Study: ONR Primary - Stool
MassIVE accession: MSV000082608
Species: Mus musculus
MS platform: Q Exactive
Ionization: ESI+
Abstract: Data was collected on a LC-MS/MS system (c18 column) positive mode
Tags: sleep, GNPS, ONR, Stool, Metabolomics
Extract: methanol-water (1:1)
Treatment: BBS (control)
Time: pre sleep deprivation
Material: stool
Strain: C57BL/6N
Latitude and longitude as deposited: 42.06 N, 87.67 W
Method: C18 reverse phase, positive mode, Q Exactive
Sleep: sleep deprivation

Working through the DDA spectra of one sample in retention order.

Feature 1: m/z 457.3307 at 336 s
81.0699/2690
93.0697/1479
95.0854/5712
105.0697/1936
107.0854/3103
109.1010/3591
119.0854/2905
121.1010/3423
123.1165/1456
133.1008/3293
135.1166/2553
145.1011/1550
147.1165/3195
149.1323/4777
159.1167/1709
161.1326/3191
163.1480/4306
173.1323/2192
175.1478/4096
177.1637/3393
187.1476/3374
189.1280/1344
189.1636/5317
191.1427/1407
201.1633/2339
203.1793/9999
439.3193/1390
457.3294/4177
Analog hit: 3-Hydroxy-11-ursen-28,13-olide | CC1CCC23CCC4(C)C5(C)CCC6C(C)(C)C(O)CCC6(C)C5C=CC4(OC2=O)C3C1C | [M+H]+ | delta +1.9793 | +O -CH2. Formula C29H44O4, [M+H]+. The scaffold is a hypothesis.
Fragment ions: 81.0699 = C6H9+; 93.0697 = C7H9+; 95.0854 = C7H11+; 105.0697 = C8H9+; 107.0854 = C8H11+; 109.1010 = C8H13+; 119.0854 = C9H11+; 121.1010 = C9H13+; 123.1165 = C9H15+; 133.1008 = C10H13+; 135.1166 = C10H15+; 145.1011 = C11H13+; 147.1165 = C11H15+; 149.1323 = C11H17+; 159.1167 = C12H15+; 161.1326 = C12H17+; 163.1480 = C12H19+; 173.1323 = C13H17+; 175.1478 = C13H19+; 177.1637 = C13H21+; 187.1476 = C14H19+; 189.1280 = C13H17O+; 189.1636 = C14H21+; 191.1427 = C13H19O+; 201.1633 = C15H21+; 203.1793 = C15H23+; 439.3193 = C29H43O3+ (loss of H2O); 457.3294 = C29H45O4+ (precursor)

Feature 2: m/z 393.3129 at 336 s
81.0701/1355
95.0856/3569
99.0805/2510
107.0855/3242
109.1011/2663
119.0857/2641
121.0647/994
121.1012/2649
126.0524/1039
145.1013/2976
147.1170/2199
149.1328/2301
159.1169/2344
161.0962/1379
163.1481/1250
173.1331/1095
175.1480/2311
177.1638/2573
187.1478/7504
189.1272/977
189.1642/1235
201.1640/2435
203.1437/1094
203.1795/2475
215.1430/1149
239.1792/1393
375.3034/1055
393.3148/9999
Ion formula C28H41O+; adduct and structure open. (p = 0.98).
Fragment ions: 81.0701 = C6H9+; 95.0856 = C7H11+; 99.0805 = C6H11O+; 107.0855 = C8H11+; 109.1011 = C8H13+; 119.0857 = C9H11+; 121.0647 = C8H9O+; 121.1012 = C9H13+; 145.1013 = C11H13+; 147.1170 = C11H15+; 149.1328 = C11H17+; 159.1169 = C12H15+; 161.0962 = C11H13O+; 163.1481 = C12H19+; 173.1331 = C13H17+; 175.1480 = C13H19+; 177.1638 = C13H21+; 187.1478 = C14H19+; 189.1272 = C13H17O+; 189.1642 = C14H21+; 201.1640 = C15H21+ (loss of C13H20O); 203.1437 = C14H19O+ (loss of C14H22); 203.1795 = C15H23+ (loss of C13H18O); 215.1430 = C15H19O+ (loss of C13H22); 239.1792 = C18H23+ (loss of C10H18O); 375.3034 = C28H39+ (loss of H2O); 393.3148 = C28H41O+ (precursor)

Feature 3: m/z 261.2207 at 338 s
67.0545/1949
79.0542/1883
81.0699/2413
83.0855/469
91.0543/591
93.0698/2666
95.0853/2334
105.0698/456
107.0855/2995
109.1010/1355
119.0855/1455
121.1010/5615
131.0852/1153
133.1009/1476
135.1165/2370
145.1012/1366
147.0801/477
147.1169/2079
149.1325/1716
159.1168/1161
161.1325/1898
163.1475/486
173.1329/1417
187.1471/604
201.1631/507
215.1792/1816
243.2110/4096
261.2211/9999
Ion formula C18H29O+; adduct and structure open. (p = 1.00).
Fragment ions: 67.0545 = C5H7+ (loss of C13H22O); 79.0542 = C6H7+ (loss of C12H22O); 81.0699 = C6H9+ (loss of C12H20O); 83.0855 = C6H11+ (loss of C12H18O); 91.0543 = C7H7+ (loss of C11H22O); 93.0698 = C7H9+ (loss of C11H20O); 95.0853 = C7H11+ (loss of C11H18O); 105.0698 = C8H9+ (loss of C10H20O); 107.0855 = C8H11+ (loss of C10H18O); 109.1010 = C8H13+ (loss of C10H16O); 119.0855 = C9H11+ (loss of C9H18O); 121.1010 = C9H13+ (loss of C9H16O); 131.0852 = C10H11+ (loss of C8H18O); 133.1009 = C10H13+ (loss of C8H16O); 135.1165 = C10H15+ (loss of C8H14O); 145.1012 = C11H13+ (loss of C7H16O); 147.0801 = C10H11O+ (loss of C8H18); 147.1169 = C11H15+ (loss of C7H14O); 149.1325 = C11H17+ (loss of C7H12O); 159.1168 = C12H15+ (loss of C6H14O); 161.1325 = C12H17+ (loss of C6H12O); 163.1475 = C12H19+ (loss of C6H10O); 173.1329 = C13H17+ (loss of C5H12O); 187.1471 = C14H19+ (loss of C4H10O); 201.1631 = C15H21+ (loss of C3H8O); 215.1792 = C16H23+ (loss of C2H6O); 243.2110 = C18H27+ (loss of H2O); 261.2211 = C18H29O+ (precursor)

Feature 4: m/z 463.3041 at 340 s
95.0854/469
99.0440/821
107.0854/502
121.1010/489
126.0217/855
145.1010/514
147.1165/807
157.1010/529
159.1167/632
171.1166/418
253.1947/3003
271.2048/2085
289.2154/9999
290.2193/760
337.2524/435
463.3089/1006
C27H43O6+; most likely C27H42O6 as [M+H]+. No structure assigned. (p = 0.94).
Fragment ions: 95.0854 = C7H11+; 99.0440 = C5H7O2+; 107.0854 = C8H11+; 121.1010 = C9H13+; 145.1010 = C11H13+; 147.1165 = C11H15+; 157.1010 = C12H13+; 159.1167 = C12H15+; 171.1166 = C13H15+; 253.1947 = C19H25+; 271.2048 = C19H27O+ (loss of C8H16O5); 289.2154 = C19H29O2+ (loss of C8H14O4); 337.2524 = C24H33O+ (loss of C3H10O5); 463.3089 = C27H43O6+ (precursor)

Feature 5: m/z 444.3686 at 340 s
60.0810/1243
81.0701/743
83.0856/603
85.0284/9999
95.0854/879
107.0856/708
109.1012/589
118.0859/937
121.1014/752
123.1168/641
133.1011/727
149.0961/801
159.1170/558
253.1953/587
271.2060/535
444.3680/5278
acylcarnitine; CAR 18:0;O; C25H49NO5; [M+H]+. Only the carbons, unsaturation and extra oxygens of the chain are known.
Fragment ions: 60.0810 = C3H10N+; 81.0701 = C6H9+; 83.0856 = C6H11+; 85.0284 = C4H5O2+; 95.0854 = C7H11+; 107.0856 = C8H11+; 109.1012 = C8H13+; 118.0859 = C5H12NO2+; 121.1014 = C9H13+; 123.1168 = C9H15+; 133.1011 = C10H13+; 149.0961 = C10H13O+; 159.1170 = C12H15+; 444.3680 = C25H50NO5+ (precursor)

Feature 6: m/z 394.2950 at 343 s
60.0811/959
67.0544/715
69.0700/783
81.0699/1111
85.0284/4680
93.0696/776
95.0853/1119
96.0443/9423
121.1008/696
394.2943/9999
Tentative composition C23H40NO4+. (p = 0.79).
Fragment ions: 60.0811 = C3H10N+; 67.0544 = C5H7+; 69.0700 = C5H9+; 81.0699 = C6H9+; 85.0284 = C4H5O2+; 93.0696 = C7H9+; 95.0853 = C7H11+; 96.0443 = C5H6NO+; 121.1008 = C9H13+; 394.2943 = C23H40NO4+ (precursor)

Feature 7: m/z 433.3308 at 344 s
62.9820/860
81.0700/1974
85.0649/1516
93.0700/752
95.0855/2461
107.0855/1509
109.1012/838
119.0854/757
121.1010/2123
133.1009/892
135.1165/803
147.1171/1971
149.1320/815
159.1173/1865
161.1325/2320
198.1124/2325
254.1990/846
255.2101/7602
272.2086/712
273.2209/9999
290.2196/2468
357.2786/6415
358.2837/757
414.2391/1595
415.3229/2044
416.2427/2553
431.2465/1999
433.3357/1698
Ion formula C27H45O4+; adduct and structure open. (p = 1.00).
Fragment ions: 81.0700 = C6H9+; 85.0649 = C5H9O+; 93.0700 = C7H9+; 95.0855 = C7H11+; 107.0855 = C8H11+; 109.1012 = C8H13+; 119.0854 = C9H11+; 121.1010 = C9H13+; 133.1009 = C10H13+; 135.1165 = C10H15+; 147.1171 = C11H15+; 149.1320 = C11H17+; 159.1173 = C12H15+; 161.1325 = C12H17+; 255.2101 = C19H27+ (loss of C8H18O4); 273.2209 = C19H29O+ (loss of C8H16O3); 357.2786 = C24H37O2+ (loss of C3H8O2); 433.3357 = C27H45O4+ (precursor)

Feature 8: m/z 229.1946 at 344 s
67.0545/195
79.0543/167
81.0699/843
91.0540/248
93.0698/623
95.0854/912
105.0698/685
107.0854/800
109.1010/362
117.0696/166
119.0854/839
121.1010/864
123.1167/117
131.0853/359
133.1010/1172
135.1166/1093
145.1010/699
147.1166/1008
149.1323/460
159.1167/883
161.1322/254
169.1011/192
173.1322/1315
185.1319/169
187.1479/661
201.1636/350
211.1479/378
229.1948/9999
Ion formula C17H25+; adduct and structure open. (p = 0.99).
Fragment ions: 67.0545 = C5H7+ (loss of C12H18); 79.0543 = C6H7+ (loss of C11H18); 81.0699 = C6H9+ (loss of C11H16); 91.0540 = C7H7+ (loss of C10H18); 93.0698 = C7H9+ (loss of C10H16); 95.0854 = C7H11+ (loss of C10H14); 105.0698 = C8H9+ (loss of C9H16); 107.0854 = C8H11+ (loss of C9H14); 109.1010 = C8H13+ (loss of C9H12); 117.0696 = C9H9+ (loss of C8H16); 119.0854 = C9H11+ (loss of C8H14); 121.1010 = C9H13+ (loss of C8H12); 123.1167 = C9H15+ (loss of C8H10); 131.0853 = C10H11+ (loss of C7H14); 133.1010 = C10H13+ (loss of C7H12); 135.1166 = C10H15+ (loss of C7H10); 145.1010 = C11H13+ (loss of C6H12); 147.1166 = C11H15+ (loss of C6H10); 149.1323 = C11H17+ (loss of C6H8); 159.1167 = C12H15+ (loss of C5H10); 161.1322 = C12H17+ (loss of C5H8); 173.1322 = C13H17+ (loss of C4H8); 185.1319 = C14H17+ (loss of C3H8); 187.1479 = C14H19+ (loss of C3H6); 201.1636 = C15H21+ (loss of C2H4); 229.1948 = C17H25+ (precursor)

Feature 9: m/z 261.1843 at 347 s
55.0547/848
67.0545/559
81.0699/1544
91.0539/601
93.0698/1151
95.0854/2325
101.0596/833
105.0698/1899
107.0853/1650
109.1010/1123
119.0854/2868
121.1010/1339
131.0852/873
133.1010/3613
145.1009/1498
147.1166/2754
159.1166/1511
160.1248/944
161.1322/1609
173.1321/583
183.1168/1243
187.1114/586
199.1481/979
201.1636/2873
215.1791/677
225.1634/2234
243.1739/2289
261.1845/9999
Ion formula C17H25O2+; adduct and structure open. May be an in-source fragment. (p = 1.00).
Fragment ions: 55.0547 = C4H7+; 67.0545 = C5H7+ (loss of C12H18O2); 81.0699 = C6H9+ (loss of C11H16O2); 91.0539 = C7H7+ (loss of C10H18O2); 93.0698 = C7H9+ (loss of C10H16O2); 95.0854 = C7H11+ (loss of C10H14O2); 101.0596 = C5H9O2+ (loss of C12H16); 105.0698 = C8H9+ (loss of C9H16O2); 107.0853 = C8H11+ (loss of C9H14O2); 109.1010 = C8H13+ (loss of C9H12O2); 119.0854 = C9H11+ (loss of C8H14O2); 121.1010 = C9H13+ (loss of C8H12O2); 131.0852 = C10H11+ (loss of C7H14O2); 133.1010 = C10H13+ (loss of C7H12O2); 145.1009 = C11H13+ (loss of C6H12O2); 147.1166 = C11H15+ (loss of C6H10O2); 159.1166 = C12H15+ (loss of C5H10O2); 160.1248 = C12H16+•; 161.1322 = C12H17+ (loss of C5H8O2); 173.1321 = C13H17+ (loss of C4H8O2); 183.1168 = C14H15+ (loss of C3H10O2); 187.1114 = C13H15O+ (loss of C4H10O); 199.1481 = C15H19+ (loss of C2H6O2); 201.1636 = C15H21+ (loss of C2H4O2); 215.1791 = C16H23+ (loss of CH2O2); 225.1634 = C17H21+ (loss of 2 H2O); 243.1739 = C17H23O+ (loss of H2O); 261.1845 = C17H25O2+ (precursor)

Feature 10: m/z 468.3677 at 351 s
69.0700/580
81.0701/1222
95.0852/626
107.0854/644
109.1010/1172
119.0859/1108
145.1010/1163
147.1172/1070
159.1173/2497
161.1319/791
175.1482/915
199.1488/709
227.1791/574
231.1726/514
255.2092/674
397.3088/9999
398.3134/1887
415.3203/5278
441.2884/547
[M+NH4]+ of C27H46O5. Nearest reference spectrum trihydroxycholestanoic acid, CC(CCCC(C)C1CCC2C3C(O)CC4CC(O)CCC4(C)C3CC(O)C12C)C(=O)O; the fit is partial, so an isomer is as likely.
Fragment ions: 81.0701 = C6H9+; 95.0852 = C7H11+; 107.0854 = C8H11+; 109.1010 = C8H13+; 119.0859 = C9H11+; 145.1010 = C11H13+; 147.1172 = C11H15+; 159.1173 = C12H15+; 161.1319 = C12H17+; 199.1488 = C15H19+; 227.1791 = C17H23+; 397.3088 = C27H41O2+ (loss of H9NO3); 415.3203 = C27H43O3+ (loss of 2 H2O + NH3)

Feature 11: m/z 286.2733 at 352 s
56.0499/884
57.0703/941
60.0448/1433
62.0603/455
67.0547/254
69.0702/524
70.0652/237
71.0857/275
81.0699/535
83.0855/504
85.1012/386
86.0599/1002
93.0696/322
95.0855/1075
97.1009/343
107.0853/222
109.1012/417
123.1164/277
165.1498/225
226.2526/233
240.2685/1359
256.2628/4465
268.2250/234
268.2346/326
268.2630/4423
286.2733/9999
Ion formula C17H36NO2+; adduct and structure open. Likely class: Organooxygen compounds. (p = 1.00).
Fragment ions: 56.0499 = C3H6N+; 57.0703 = C4H9+; 60.0448 = C2H6NO+; 62.0603 = C2H8NO+; 67.0547 = C5H7+; 69.0702 = C5H9+; 70.0652 = C4H8N+; 71.0857 = C5H11+; 81.0699 = C6H9+; 83.0855 = C6H11+; 85.1012 = C6H13+; 86.0599 = C4H8NO+; 93.0696 = C7H9+ (loss of C10H27NO2); 95.0855 = C7H11+ (loss of C10H25NO2); 97.1009 = C7H13+ (loss of C10H23NO2); 107.0853 = C8H11+ (loss of C9H25NO2); 109.1012 = C8H13+ (loss of C9H23NO2); 123.1164 = C9H15+ (loss of C8H21NO2); 226.2526 = C15H32N+ (loss of C2H4O2); 240.2685 = C16H34N+ (loss of CH2O2); 256.2628 = C16H34NO+ (loss of CH2O); 268.2630 = C17H34NO+ (loss of H2O); 286.2733 = C17H36NO2+ (precursor)

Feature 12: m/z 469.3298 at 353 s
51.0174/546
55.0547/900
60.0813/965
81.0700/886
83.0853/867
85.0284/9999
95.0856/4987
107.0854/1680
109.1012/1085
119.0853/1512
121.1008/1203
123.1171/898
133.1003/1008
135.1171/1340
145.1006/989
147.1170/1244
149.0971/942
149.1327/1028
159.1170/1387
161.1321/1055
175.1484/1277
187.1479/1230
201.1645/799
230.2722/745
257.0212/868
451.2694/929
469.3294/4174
Ion formula C30H45O4+; adduct and structure open. (p = 0.98).
Candidates for C30H44O4 [M+H]+, with the chance of each: 3,23-Dioxocycloart-24-en-26-oic acid, CC(=CC(=O)CC(C)C1CCC2(C)C3CCC4C(C)(C)C(=O)CCC45CC35CCC12C)C(=O)O 0.06; Firmanoic acid, CC(=CC(=O)CC(C)C1CCC2(C)C3=CCC4C(C)(C)C(=O)CCC4(C)C3CCC12C)C(=O)O 0.05; Schisanlactone E, C=C(C)C1CCC2C3(C)CCC(C(C)C4CC=C(C)C(=O)O4)C3(C)CCC23CC13CCC(=O)O 0.04; other 0.85
Fragment ions: 55.0547 = C4H7+; 81.0700 = C6H9+; 83.0853 = C6H11+; 85.0284 = C4H5O2+; 95.0856 = C7H11+; 107.0854 = C8H11+; 109.1012 = C8H13+; 119.0853 = C9H11+; 121.1008 = C9H13+; 123.1171 = C9H15+; 133.1003 = C10H13+; 135.1171 = C10H15+; 145.1006 = C11H13+; 147.1170 = C11H15+; 149.1327 = C11H17+; 159.1170 = C12H15+; 161.1321 = C12H17+; 175.1484 = C13H19+; 187.1479 = C14H19+; 201.1645 = C15H21+; 469.3294 = C30H45O4+ (precursor)
